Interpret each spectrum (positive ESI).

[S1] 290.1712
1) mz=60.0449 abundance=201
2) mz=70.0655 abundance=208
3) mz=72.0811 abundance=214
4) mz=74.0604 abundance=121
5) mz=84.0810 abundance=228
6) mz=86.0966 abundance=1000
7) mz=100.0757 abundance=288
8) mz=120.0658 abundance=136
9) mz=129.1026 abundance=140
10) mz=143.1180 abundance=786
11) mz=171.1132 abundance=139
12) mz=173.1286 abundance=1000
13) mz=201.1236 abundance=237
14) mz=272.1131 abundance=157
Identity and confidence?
Ion C12H24N3O5+, likely [M+H]+ of C12H23N3O5; structure open. Confidence 0.95. Elutes at 34 s.
Possible structures for C12H23N3O5 [M+H]+ (probability): Gly-Thr-Ile, CCC(C)C(NC(=O)C(NC(=O)CN)C(C)O)C(=O)O: 0.08; Ser-Ala-Ile, CCC(C)C(NC(=O)C(C)NC(=O)C(N)CO)C(=O)O: 0.04; Gly-Ile-Thr, CCC(C)C(NC(=O)CN)C(=O)NC(C(=O)O)C(C)O: 0.04; none of these: 0.84
Peaks: 60.0449 C2H6NO+; 70.0655 C4H8N+; 72.0811 C4H10N+; 74.0604 C3H8NO+; 84.0810 C5H10N+; 86.0966 C5H12N+; 100.0757 C5H10NO+; 120.0658 C4H10NO3+; 129.1026 C6H13N2O+; 143.1180 C7H15N2O+; 171.1132 C8H15N2O2+; 173.1286 C8H17N2O2+; 201.1236 C9H17N2O3+ (C3H7NO2 lost)

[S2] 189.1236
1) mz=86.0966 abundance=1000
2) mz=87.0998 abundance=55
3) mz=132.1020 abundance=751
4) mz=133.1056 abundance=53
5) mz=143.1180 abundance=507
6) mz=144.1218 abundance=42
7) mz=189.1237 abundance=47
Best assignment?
Ion C8H17N2O3+, likely [M+H]+ of C8H16N2O3; structure open. Class: Carboxylic acids and derivatives. Confidence 0.97. Elutes at 39 s.
Possible structures for C8H16N2O3 [M+H]+ (probability): Gly-Ile, CCC(C)C(NC(=O)CN)C(=O)O: 0.15; Gly-Leu, CC(C)CC(NC(=O)CN)C(=O)O: 0.12; none of these: 0.73
Peaks: 86.0966 C5H12N+; 132.1020 C6H14NO2+ (C2H3NO lost); 143.1180 C7H15N2O+ (CH2O2 lost); 189.1237 C8H17N2O3+ (precursor)

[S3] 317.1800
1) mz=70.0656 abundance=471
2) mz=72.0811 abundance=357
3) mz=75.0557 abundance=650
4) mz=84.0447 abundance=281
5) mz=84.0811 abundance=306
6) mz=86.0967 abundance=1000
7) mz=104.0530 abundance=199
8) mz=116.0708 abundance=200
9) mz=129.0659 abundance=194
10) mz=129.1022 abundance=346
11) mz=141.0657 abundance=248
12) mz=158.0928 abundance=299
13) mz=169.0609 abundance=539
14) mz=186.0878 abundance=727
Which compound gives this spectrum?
Ion C13H25N4O5+, likely [M+H]+ of C13H24N4O5; structure open. Class: Carboxylic acids and derivatives. Confidence 0.96. Elutes at 41 s.
Peaks: 70.0656 C4H8N+; 72.0811 C4H10N+; 75.0557 C2H7N2O+; 84.0447 C4H6NO+; 84.0811 C5H10N+; 86.0967 C5H12N+; 116.0708 C5H10NO2+; 129.0659 C5H9N2O2+; 129.1022 C6H13N2O+; 141.0657 C6H9N2O2+; 158.0928 C6H12N3O2+; 169.0609 C7H9N2O3+; 186.0878 C7H12N3O3+

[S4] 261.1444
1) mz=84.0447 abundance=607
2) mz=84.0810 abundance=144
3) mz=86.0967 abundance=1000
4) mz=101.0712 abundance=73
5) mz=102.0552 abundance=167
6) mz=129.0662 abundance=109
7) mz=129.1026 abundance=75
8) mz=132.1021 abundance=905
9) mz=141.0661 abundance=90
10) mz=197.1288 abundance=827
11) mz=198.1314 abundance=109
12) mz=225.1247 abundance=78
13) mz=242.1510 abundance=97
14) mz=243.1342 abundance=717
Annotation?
Ion C11H21N2O5+, likely [M+H]+ of C11H20N2O5; structure open. Confidence 0.97. Elutes at 42 s.
Possible structures for C11H20N2O5 [M+H]+ (probability): glutamylisoleucine, CCC(C)C(NC(=O)C(N)CCC(=O)O)C(=O)O: 0.43; Glu-Leu, CC(C)CC(NC(=O)C(N)CCC(=O)O)C(=O)O: 0.03; gamma-Glu-Ile, CCC(C)C(NC(=O)CCC(N)C(=O)O)C(=O)O: 0.03; none of these: 0.51
Peaks: 84.0447 C4H6NO+; 84.0810 C5H10N+; 86.0967 C5H12N+; 101.0712 C4H9N2O+; 102.0552 C4H8NO2+; 129.0662 C5H9N2O2+; 129.1026 C6H13N2O+; 132.1021 C6H14NO2+; 141.0661 C6H9N2O2+; 197.1288 C10H17N2O2+ (CH2O2 + H2O lost); 225.1247 C11H17N2O3+ (2 H2O lost); 243.1342 C11H19N2O4+ (H2O lost)

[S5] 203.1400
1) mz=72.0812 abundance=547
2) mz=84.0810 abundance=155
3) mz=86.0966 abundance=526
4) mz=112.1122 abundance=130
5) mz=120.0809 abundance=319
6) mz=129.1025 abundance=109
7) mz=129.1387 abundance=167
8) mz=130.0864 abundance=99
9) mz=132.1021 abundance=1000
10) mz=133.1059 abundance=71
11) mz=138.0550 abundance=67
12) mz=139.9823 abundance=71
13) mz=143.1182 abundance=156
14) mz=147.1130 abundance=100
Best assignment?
Ion C9H19N2O3+, likely [M+H]+ of C9H18N2O3; structure open. Confidence 0.93. Elutes at 48 s.
Peaks: 72.0812 C4H10N+; 84.0810 C5H10N+; 86.0966 C5H12N+; 112.1122 C7H14N+ (C2H5NO3 lost); 120.0809 C8H10N+ (CH9NO3 lost); 129.1025 C6H13N2O+ (C3H6O2 lost); 129.1387 C7H17N2+ (C2H2O3 lost); 130.0864 C6H12NO2+ (C3H7NO lost); 132.1021 C6H14NO2+ (C3H5NO lost); 143.1182 C7H15N2O+ (C2H4O2 lost); 147.1130 C6H15N2O2+ (C3H4O lost)

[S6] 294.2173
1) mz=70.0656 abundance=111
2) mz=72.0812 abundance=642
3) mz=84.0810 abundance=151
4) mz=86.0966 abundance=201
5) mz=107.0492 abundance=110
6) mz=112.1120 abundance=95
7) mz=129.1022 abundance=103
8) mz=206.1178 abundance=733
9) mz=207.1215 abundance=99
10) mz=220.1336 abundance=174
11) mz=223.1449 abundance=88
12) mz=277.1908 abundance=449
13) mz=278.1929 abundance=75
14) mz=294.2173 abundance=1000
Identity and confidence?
Ion C16H28N3O2+, likely [M+H]+ of C16H27N3O2; structure open. Confidence 0.89. Elutes at 49 s.
Possible structures for C16H27N3O2 [M+H]+ (probability): NCCCCNCCCNC(=O)CCc1ccc(O)cc1 (in silico): 0.06; NCCCCNCCCNC(=O)CCc1ccccc1O (in silico): 0.05; none of these: 0.89
Peaks: 70.0656 C4H8N+; 72.0812 C4H10N+; 84.0810 C5H10N+; 86.0966 C5H12N+; 107.0492 C7H7O+; 112.1120 C7H14N+; 129.1022 C6H13N2O+; 206.1178 C12H16NO2+ (C4H12N2 lost); 220.1336 C13H18NO2+ (C3H10N2 lost); 223.1449 C12H19N2O2+ (C4H9N lost); 277.1908 C16H25N2O2+ (NH3 lost); 294.2173 C16H28N3O2+ (precursor)

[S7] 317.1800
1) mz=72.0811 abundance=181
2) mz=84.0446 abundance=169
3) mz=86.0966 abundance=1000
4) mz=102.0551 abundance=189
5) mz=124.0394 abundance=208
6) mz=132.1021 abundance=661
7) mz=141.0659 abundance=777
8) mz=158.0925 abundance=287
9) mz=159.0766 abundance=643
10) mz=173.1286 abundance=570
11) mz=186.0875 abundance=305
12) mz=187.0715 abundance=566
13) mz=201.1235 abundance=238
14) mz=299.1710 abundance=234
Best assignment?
Ion C13H25N4O5+, likely [M+H]+ of C13H24N4O5; structure open. Confidence 0.99. Elutes at 52 s.
Possible structures for C13H24N4O5 [M+H]+ (probability): Gln-Gly-Leu, CC(C)CC(NC(=O)CNC(=O)C(N)CCC(N)=O)C(=O)O: 0.05; Gln-Gly-Ile, CCC(C)C(NC(=O)CNC(=O)C(N)CCC(N)=O)C(=O)O: 0.05; none of these: 0.90
Peaks: 72.0811 C4H10N+; 84.0446 C4H6NO+; 86.0966 C5H12N+; 102.0551 C4H8NO2+; 124.0394 C6H6NO2+; 132.1021 C6H14NO2+; 141.0659 C6H9N2O2+; 158.0925 C6H12N3O2+; 159.0766 C6H11N2O3+; 173.1286 C8H17N2O2+; 186.0875 C7H12N3O3+; 187.0715 C7H11N2O4+; 201.1235 C9H17N2O3+; 299.1710 C13H23N4O4+ (H2O lost)

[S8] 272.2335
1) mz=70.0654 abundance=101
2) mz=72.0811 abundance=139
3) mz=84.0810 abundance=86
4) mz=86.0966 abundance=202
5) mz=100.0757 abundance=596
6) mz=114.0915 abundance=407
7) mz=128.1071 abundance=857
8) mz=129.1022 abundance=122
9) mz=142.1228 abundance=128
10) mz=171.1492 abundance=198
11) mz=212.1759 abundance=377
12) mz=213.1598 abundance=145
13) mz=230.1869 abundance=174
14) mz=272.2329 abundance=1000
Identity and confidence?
Composition C14H30N3O2+; not identified further. Confidence 0.91. Elutes at 63 s.
Peaks: 70.0654 C4H8N+; 72.0811 C4H10N+; 84.0810 C5H10N+; 86.0966 C5H12N+; 100.0757 C5H10NO+; 114.0915 C6H12NO+; 128.1071 C7H14NO+; 129.1022 C6H13N2O+; 142.1228 C8H16NO+; 171.1492 C9H19N2O+; 212.1759 C11H22N3O+ (C3H8O lost); 213.1598 C11H21N2O2+ (C3H9N lost); 230.1869 C11H24N3O2+ (C3H6 lost); 272.2329 C14H30N3O2+ (precursor)

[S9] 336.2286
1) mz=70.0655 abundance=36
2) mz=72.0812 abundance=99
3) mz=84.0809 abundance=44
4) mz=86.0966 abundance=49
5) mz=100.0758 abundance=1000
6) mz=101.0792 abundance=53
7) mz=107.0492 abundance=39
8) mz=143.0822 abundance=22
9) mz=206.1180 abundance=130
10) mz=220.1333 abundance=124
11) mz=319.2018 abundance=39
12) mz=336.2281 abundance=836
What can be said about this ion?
Ion C18H30N3O3+, likely [M+H]+ of C18H29N3O3; structure open. Confidence 0.70. Elutes at 70 s.
Peaks: 72.0812 C4H10N+; 84.0809 C5H10N+; 86.0966 C5H12N+; 100.0758 C5H10NO+; 206.1180 C12H16NO2+; 220.1333 C13H18NO2+; 336.2281 C18H30N3O3+ (precursor)

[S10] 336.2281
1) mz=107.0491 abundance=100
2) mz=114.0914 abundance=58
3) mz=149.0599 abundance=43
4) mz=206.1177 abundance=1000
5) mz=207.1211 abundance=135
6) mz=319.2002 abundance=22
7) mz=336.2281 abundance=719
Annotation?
Ion C18H30N3O3+, likely [M+H]+ of C18H29N3O3; structure open. Class: Phenols. Confidence 0.99. Elutes at 80 s.
Possible structures for C18H29N3O3 [M+H]+ (probability): CC(=O)NCCCCNCCCNC(=O)CCc1ccc(O)cc1 (in silico): 0.22; none of these: 0.78
Peaks: 107.0491 C7H7O+; 114.0914 C6H12NO+; 149.0599 C9H9O2+; 206.1177 C12H16NO2+; 336.2281 C18H30N3O3+ (precursor)

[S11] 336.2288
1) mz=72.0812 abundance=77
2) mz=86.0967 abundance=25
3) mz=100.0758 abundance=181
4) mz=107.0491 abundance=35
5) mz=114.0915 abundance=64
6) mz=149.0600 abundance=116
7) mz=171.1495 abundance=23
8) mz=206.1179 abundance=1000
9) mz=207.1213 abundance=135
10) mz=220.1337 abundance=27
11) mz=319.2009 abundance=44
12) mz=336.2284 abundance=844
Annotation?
Ion C18H30N3O3+, likely [M+H]+ of C18H29N3O3; structure open. Confidence 0.97. Elutes at 91 s.
Possible structures for C18H29N3O3 [M+H]+ (probability): CC(=O)NCCCCNCCCNC(=O)CCc1ccc(O)cc1 (in silico): 0.22; none of these: 0.78
Peaks: 72.0812 C4H10N+; 100.0758 C5H10NO+; 114.0915 C6H12NO+; 149.0600 C9H9O2+; 206.1179 C12H16NO2+; 319.2009 C18H27N2O3+ (NH3 lost); 336.2284 C18H30N3O3+ (precursor)

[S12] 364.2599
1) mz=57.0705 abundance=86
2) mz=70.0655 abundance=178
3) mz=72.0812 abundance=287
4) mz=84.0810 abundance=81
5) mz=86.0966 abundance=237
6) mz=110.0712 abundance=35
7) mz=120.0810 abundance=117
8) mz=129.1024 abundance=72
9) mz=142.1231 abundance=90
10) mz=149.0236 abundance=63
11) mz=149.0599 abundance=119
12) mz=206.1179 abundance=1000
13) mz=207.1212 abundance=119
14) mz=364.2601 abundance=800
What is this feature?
Ion formula probably C20H34N3O3+. Confidence 0.55. Elutes at 132 s.
Peaks: 57.0705 C4H9+; 70.0655 C4H8N+; 72.0812 C4H10N+; 84.0810 C5H10N+; 86.0966 C5H12N+; 120.0810 C8H10N+; 129.1024 C6H13N2O+; 142.1231 C8H16NO+; 149.0236 C8H5O3+; 149.0599 C9H9O2+; 206.1179 C12H16NO2+; 364.2601 C20H34N3O3+ (precursor)

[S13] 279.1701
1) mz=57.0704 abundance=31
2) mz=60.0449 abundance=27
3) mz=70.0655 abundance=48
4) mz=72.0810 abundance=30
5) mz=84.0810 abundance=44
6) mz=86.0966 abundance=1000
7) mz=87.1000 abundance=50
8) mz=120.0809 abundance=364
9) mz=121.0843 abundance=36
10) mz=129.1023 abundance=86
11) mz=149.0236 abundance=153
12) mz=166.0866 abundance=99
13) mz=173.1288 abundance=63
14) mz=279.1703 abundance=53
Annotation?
Neutral formula C15H22N2O3 ([M+H]+); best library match H-Leu-Phe-OH, SMILES CC(C)CC(N)C(=O)NC(Cc1ccccc1)C(=O)O. A positional isomer or stereoisomer could give the same spectrum. Belongs to Organic acids and derivatives / Carboxylic acids and derivatives. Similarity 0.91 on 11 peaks. Elutes at 136 s.
Peaks: 60.0449 C2H6NO+; 70.0655 C4H8N+; 72.0810 C4H10N+; 84.0810 C5H10N+; 86.0966 C5H12N+; 120.0809 C8H10N+; 129.1023 C6H13N2O+; 149.0236 C8H5O3+; 166.0866 C9H12NO2+; 279.1703 C15H23N2O3+ (precursor)

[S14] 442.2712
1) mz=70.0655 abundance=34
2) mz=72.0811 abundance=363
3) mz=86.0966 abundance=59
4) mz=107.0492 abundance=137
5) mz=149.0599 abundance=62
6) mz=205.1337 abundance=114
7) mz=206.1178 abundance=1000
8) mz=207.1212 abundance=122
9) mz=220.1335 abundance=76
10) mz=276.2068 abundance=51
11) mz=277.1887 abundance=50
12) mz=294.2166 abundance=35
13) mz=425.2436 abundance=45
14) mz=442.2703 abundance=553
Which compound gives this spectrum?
Ion C25H36N3O4+, likely [M+H]+ of C25H35N3O4; structure open. Class: Phenols. Confidence 0.96. Elutes at 137 s.
Possible structures for C25H35N3O4 [M+H]+ (probability): NCCCCN(CCCNC(=O)CCc1ccc(O)cc1)C(=O)CCc1ccc(O)cc1 (in silico): 0.17; O=C(CCc1ccc(O)cc1)NCCCCNCCCNC(=O)CCc1ccc(O)cc1 (in silico): 0.03; none of these: 0.80
Peaks: 72.0811 C4H10N+; 86.0966 C5H12N+; 107.0492 C7H7O+; 149.0599 C9H9O2+; 205.1337 C12H17N2O+; 206.1178 C12H16NO2+; 220.1335 C13H18NO2+; 276.2068 C16H26N3O+; 425.2436 C25H33N2O4+ (NH3 lost); 442.2703 C25H36N3O4+ (precursor)

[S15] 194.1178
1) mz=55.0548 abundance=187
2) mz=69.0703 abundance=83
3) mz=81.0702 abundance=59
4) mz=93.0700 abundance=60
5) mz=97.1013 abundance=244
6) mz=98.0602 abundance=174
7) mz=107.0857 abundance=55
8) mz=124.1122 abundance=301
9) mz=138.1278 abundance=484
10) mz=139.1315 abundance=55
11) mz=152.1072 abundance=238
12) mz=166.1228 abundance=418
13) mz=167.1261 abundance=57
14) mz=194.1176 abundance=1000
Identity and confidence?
Composition C11H16NO2+; not identified further. Confidence 0.92. Elutes at 152 s.
Peaks: 55.0548 C4H7+; 69.0703 C5H9+; 81.0702 C6H9+; 93.0700 C7H9+; 97.1013 C7H13+ (C4H3NO2 lost); 98.0602 C5H8NO+ (C6H8O lost); 107.0857 C8H11+ (C3H5NO2 lost); 124.1122 C8H14N+ (C3H2O2 lost); 138.1278 C9H16N+ (C2O2 lost); 152.1072 C9H14NO+ (C2H2O lost); 166.1228 C10H16NO+ (CO lost); 194.1176 C11H16NO2+ (precursor)

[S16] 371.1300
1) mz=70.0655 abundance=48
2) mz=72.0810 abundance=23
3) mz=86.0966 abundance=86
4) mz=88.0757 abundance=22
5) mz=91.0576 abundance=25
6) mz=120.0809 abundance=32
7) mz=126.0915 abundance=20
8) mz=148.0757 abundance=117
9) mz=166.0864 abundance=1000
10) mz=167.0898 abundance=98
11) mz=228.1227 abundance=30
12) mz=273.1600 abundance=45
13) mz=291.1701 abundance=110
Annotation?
Unknown. Elutes at 152 s.

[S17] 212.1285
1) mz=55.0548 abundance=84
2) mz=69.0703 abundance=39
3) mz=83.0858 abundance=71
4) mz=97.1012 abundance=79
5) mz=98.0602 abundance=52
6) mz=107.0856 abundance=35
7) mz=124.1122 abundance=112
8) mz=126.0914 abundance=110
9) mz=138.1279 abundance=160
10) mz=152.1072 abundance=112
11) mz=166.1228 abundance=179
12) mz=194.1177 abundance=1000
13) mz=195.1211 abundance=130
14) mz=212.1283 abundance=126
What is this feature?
Ion C11H18NO3+, likely [M+H]+ of C11H17NO3; structure open. Confidence 0.84. Elutes at 152 s.
Peaks: 55.0548 C4H7+; 83.0858 C6H11+; 97.1012 C7H13+; 98.0602 C5H8NO+; 124.1122 C8H14N+ (C3H4O3 lost); 126.0914 C7H12NO+ (C4H6O2 lost); 138.1279 C9H16N+ (C2H2O3 lost); 152.1072 C9H14NO+ (C2H4O2 lost); 166.1228 C10H16NO+ (CH2O2 lost); 194.1177 C11H16NO2+ (H2O lost); 212.1283 C11H18NO3+ (precursor)

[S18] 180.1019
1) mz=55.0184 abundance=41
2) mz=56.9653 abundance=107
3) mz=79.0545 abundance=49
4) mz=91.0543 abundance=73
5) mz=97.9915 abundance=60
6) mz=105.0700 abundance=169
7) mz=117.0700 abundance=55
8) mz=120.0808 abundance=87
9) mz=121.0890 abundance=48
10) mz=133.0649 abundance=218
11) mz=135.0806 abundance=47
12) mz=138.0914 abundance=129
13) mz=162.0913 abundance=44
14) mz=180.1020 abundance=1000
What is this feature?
Composition C10H14NO2+; not identified further. Confidence 0.99. Elutes at 164 s.
Peaks: 55.0184 C3H3O+; 79.0545 C6H7+; 91.0543 C7H7+ (C3H7NO2 lost); 105.0700 C8H9+ (C2H5NO2 lost); 117.0700 C9H9+ (CH5NO2 lost); 120.0808 C8H10N+ (C2H4O2 lost); 121.0890 C8H11N+•; 133.0649 C9H9O+ (CH5NO lost); 135.0806 C9H11O+ (CH3NO lost); 138.0914 C8H12NO+ (C2H2O lost); 162.0913 C10H12NO+ (H2O lost); 180.1020 C10H14NO2+ (precursor)

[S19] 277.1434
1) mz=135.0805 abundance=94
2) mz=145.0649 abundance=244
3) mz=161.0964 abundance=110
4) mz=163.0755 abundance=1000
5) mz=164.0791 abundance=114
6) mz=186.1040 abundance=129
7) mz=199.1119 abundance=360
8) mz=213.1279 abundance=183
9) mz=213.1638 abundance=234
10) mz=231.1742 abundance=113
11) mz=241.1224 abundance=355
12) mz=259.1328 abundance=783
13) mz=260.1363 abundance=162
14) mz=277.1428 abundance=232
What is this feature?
Composition C16H21O4+; not identified further. Confidence 1.00. Elutes at 166 s.
Peaks: 135.0805 C9H11O+; 145.0649 C10H9O+; 161.0964 C11H13O+; 163.0755 C10H11O2+; 186.1040 C13H14O+•; 199.1119 C14H15O+ (C2H6O3 lost); 213.1279 C15H17O+ (CH2O2 + H2O lost); 241.1224 C16H17O2+ (2 H2O lost); 259.1328 C16H19O3+ (H2O lost); 277.1428 C16H21O4+ (precursor)

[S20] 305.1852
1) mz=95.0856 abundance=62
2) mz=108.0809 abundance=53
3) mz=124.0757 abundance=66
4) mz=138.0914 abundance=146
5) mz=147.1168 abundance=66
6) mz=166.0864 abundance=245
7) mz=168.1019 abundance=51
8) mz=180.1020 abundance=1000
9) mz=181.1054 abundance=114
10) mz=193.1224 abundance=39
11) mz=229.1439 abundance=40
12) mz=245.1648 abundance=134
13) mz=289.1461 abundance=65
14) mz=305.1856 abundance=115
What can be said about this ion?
Composition C17H25N2O3+; not identified further. Confidence 0.98. Elutes at 170 s.
Peaks: 95.0856 C7H11+; 108.0809 C7H10N+; 124.0757 C7H10NO+; 138.0914 C8H12NO+; 147.1168 C11H15+; 166.0864 C9H12NO2+; 168.1019 C9H14NO2+; 180.1020 C10H14NO2+; 245.1648 C15H21N2O+ (C2H4O2 lost); 305.1856 C17H25N2O3+ (precursor)

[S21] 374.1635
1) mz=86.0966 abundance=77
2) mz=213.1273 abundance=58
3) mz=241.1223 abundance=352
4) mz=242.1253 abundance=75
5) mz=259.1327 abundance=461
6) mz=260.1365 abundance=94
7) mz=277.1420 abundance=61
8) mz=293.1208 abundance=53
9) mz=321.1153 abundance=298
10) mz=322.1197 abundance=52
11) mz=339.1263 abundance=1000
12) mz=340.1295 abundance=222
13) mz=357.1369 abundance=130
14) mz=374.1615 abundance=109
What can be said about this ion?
Ion C17H28NO6S+, likely [M+NH4]+ of C17H24O6S; structure open. Confidence 0.96. Elutes at 176 s.
Peaks: 213.1273 C15H17O+; 241.1223 C16H17O2+; 259.1327 C16H19O3+; 277.1420 C16H21O4+ (CH7NO2S lost); 293.1208 C16H21O3S+ (CH7NO3 lost); 321.1153 C17H21O4S+ (2 H2O + NH3 lost); 339.1263 C17H23O5S+ (H2O + NH3 lost); 357.1369 C17H25O6S+ (NH3 lost); 374.1615 C17H28NO6S+ (precursor)

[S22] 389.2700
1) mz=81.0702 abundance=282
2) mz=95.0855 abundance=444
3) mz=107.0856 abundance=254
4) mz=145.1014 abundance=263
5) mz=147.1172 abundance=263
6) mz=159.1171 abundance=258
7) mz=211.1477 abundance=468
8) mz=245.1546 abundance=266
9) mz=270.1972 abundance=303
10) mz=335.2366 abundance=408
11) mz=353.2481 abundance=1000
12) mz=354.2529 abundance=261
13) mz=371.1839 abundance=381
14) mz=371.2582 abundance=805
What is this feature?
The ion is best explained as C24H37O4+. Elutes at 180 s.
Peaks: 81.0702 C6H9+; 95.0855 C7H11+; 107.0856 C8H11+; 145.1014 C11H13+; 147.1172 C11H15+; 159.1171 C12H15+; 211.1477 C16H19+; 245.1546 C16H21O2+; 270.1972 C19H26O+•; 335.2366 C24H31O+ (3 H2O lost); 353.2481 C24H33O2+ (2 H2O lost); 371.2582 C24H35O3+ (H2O lost)

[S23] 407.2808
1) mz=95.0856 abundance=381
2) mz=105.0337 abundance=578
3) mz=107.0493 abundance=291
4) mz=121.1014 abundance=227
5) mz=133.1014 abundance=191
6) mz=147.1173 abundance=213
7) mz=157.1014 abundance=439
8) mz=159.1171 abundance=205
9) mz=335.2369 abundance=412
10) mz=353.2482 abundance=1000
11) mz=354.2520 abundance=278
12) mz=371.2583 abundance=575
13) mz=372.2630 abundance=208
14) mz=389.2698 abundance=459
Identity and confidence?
Ion C24H39O5+, likely [M+H]+ of C24H38O5; structure open. Class: Steroids and steroid derivatives. Confidence 0.92. Elutes at 186 s.
Peaks: 95.0856 C7H11+; 105.0337 C7H5O+; 107.0493 C7H7O+; 121.1014 C9H13+; 133.1014 C10H13+; 147.1173 C11H15+; 157.1014 C12H13+; 159.1171 C12H15+; 335.2369 C24H31O+ (H8O4 lost); 353.2482 C24H33O2+ (3 H2O lost); 371.2583 C24H35O3+ (2 H2O lost); 389.2698 C24H37O4+ (H2O lost)

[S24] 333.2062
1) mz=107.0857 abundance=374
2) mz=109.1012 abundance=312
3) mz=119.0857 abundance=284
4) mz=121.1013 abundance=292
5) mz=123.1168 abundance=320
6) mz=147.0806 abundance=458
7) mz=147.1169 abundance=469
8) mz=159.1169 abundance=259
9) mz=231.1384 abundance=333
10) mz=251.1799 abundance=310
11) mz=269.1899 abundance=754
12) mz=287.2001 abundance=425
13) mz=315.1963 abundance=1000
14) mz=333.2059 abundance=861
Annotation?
Composition C20H29O4+; not identified further. Confidence 1.00. Elutes at 190 s.
Peaks: 107.0857 C8H11+; 109.1012 C8H13+; 119.0857 C9H11+; 121.1013 C9H13+; 123.1168 C9H15+; 147.0806 C10H11O+; 147.1169 C11H15+; 159.1169 C12H15+; 231.1384 C15H19O2+; 251.1799 C19H23+ (CH6O4 lost); 269.1899 C19H25O+ (CH2O2 + H2O lost); 287.2001 C19H27O2+ (CH2O2 lost); 315.1963 C20H27O3+ (H2O lost); 333.2059 C20H29O4+ (precursor)

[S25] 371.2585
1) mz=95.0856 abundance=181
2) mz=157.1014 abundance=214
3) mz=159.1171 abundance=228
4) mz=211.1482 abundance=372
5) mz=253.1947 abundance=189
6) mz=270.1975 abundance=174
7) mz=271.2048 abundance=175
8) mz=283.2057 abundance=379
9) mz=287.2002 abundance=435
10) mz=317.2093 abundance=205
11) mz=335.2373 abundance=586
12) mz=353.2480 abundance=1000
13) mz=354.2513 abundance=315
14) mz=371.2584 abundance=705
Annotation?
Composition C24H35O3+; not identified further. Class: Steroids and steroid derivatives. Confidence 1.00. Elutes at 193 s.
Peaks: 95.0856 C7H11+; 157.1014 C12H13+; 159.1171 C12H15+; 211.1482 C16H19+; 253.1947 C19H25+; 270.1975 C19H26O+•; 271.2048 C19H27O+; 283.2057 C20H27O+ (C4H8O2 lost); 287.2002 C19H27O2+ (C5H8O lost); 317.2093 C20H29O3+ (C4H6 lost); 335.2373 C24H31O+ (2 H2O lost); 353.2480 C24H33O2+ (H2O lost); 371.2584 C24H35O3+ (precursor)

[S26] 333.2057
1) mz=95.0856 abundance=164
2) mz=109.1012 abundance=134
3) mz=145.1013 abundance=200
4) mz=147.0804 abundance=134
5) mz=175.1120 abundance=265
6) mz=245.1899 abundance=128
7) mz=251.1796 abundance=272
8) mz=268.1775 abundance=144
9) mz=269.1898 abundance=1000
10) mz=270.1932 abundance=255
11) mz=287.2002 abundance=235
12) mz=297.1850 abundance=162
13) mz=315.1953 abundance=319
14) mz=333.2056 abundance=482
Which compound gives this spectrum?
Composition C20H29O4+; not identified further. Confidence 1.00. Elutes at 205 s.
Peaks: 95.0856 C7H11+; 109.1012 C8H13+; 145.1013 C11H13+; 147.0804 C10H11O+; 175.1120 C12H15O+; 245.1899 C17H25O+ (C3H4O3 lost); 251.1796 C19H23+ (CH6O4 lost); 269.1898 C19H25O+ (CH2O2 + H2O lost); 287.2002 C19H27O2+ (CH2O2 lost); 297.1850 C20H25O2+ (2 H2O lost); 315.1953 C20H27O3+ (H2O lost); 333.2056 C20H29O4+ (precursor)

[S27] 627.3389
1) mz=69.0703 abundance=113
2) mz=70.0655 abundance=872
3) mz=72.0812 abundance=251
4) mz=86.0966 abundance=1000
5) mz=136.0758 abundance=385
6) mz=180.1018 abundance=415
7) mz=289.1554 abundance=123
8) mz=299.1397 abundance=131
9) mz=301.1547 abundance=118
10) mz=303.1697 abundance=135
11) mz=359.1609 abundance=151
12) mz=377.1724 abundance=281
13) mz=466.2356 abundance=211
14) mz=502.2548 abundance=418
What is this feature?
Ion C33H47N4O8+, likely [M+H]+ of C33H46N4O8; structure open. Class: Tetrapyrroles and derivatives. Confidence 0.93. Elutes at 206 s.
Peaks: 69.0703 C5H9+; 70.0655 C4H8N+; 72.0812 C4H10N+; 86.0966 C5H12N+; 136.0758 C8H10NO+; 180.1018 C10H14NO2+; 289.1554 C16H21N2O3+; 299.1397 C17H19N2O3+; 301.1547 C17H21N2O3+; 303.1697 C17H23N2O3+; 359.1609 C19H23N2O5+; 502.2548 C26H36N3O7+

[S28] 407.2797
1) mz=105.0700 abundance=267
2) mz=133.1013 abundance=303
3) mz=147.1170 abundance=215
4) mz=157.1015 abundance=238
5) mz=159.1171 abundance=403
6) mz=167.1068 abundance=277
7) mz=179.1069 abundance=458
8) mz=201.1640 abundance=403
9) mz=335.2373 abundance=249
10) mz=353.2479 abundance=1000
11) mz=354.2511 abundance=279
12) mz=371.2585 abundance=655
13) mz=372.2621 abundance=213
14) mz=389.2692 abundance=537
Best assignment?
Ion C24H39O5+, likely [M+H]+ of C24H38O5; structure open. Confidence 0.86. Elutes at 206 s.
Peaks: 105.0700 C8H9+; 133.1013 C10H13+; 147.1170 C11H15+; 157.1015 C12H13+; 159.1171 C12H15+; 167.1068 C10H15O2+; 179.1069 C11H15O2+; 201.1640 C15H21+; 335.2373 C24H31O+ (H8O4 lost); 353.2479 C24H33O2+ (3 H2O lost); 371.2585 C24H35O3+ (2 H2O lost); 389.2692 C24H37O4+ (H2O lost)

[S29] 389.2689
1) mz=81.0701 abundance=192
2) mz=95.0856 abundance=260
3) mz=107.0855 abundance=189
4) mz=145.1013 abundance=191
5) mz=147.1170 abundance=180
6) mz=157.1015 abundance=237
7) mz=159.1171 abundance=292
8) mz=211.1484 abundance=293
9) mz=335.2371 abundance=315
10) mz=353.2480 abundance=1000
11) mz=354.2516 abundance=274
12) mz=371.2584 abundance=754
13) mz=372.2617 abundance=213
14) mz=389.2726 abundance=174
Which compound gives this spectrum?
Composition C24H37O4+; not identified further. Class: Steroids and steroid derivatives. May be an in-source fragment. Confidence 1.00. Elutes at 207 s.
Peaks: 81.0701 C6H9+; 95.0856 C7H11+; 107.0855 C8H11+; 145.1013 C11H13+; 147.1170 C11H15+; 157.1015 C12H13+; 159.1171 C12H15+; 211.1484 C16H19+; 335.2371 C24H31O+ (3 H2O lost); 353.2480 C24H33O2+ (2 H2O lost); 371.2584 C24H35O3+ (H2O lost); 389.2726 C24H37O4+ (precursor)

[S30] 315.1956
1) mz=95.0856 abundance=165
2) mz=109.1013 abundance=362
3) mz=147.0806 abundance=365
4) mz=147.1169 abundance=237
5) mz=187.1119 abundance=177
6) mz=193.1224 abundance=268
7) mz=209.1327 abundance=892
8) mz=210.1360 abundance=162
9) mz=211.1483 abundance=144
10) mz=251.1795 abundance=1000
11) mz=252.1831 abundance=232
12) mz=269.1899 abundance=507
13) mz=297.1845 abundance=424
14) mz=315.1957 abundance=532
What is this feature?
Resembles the [M+H-H2O]+ spectrum of 7-hydroxy-1,4a-dimethyl-9-oxo-7-propan-2-yl-2,3,4,4b,5,6,10,10a-octahydrophenanthrene-1-carboxylic acid (CC(C)C1(O)C=C2C(=O)CC3C(C)(C(=O)O)CCCC3(C)C2CC1, m/z 317.2111); the precursor differs by -H2. Ion formula C20H27O3+. The scaffold is a hypothesis. Elutes at 211 s.
Peaks: 95.0856 C7H11+; 109.1013 C8H13+; 147.0806 C10H11O+; 147.1169 C11H15+; 187.1119 C13H15O+; 209.1327 C16H17+; 211.1483 C16H19+; 251.1795 C19H23+ (CH2O2 + H2O lost); 269.1899 C19H25O+ (CH2O2 lost); 297.1845 C20H25O2+ (H2O lost); 315.1957 C20H27O3+ (precursor)

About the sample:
Organism or sample type: Rattus norvegicus
Acquired on: Q Exactive
Preparation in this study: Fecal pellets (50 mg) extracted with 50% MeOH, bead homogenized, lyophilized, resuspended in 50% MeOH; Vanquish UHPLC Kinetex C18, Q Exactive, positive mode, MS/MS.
Sample: material: feces
Study: ONR RatStudy
Keywords: Sleep Deprivation
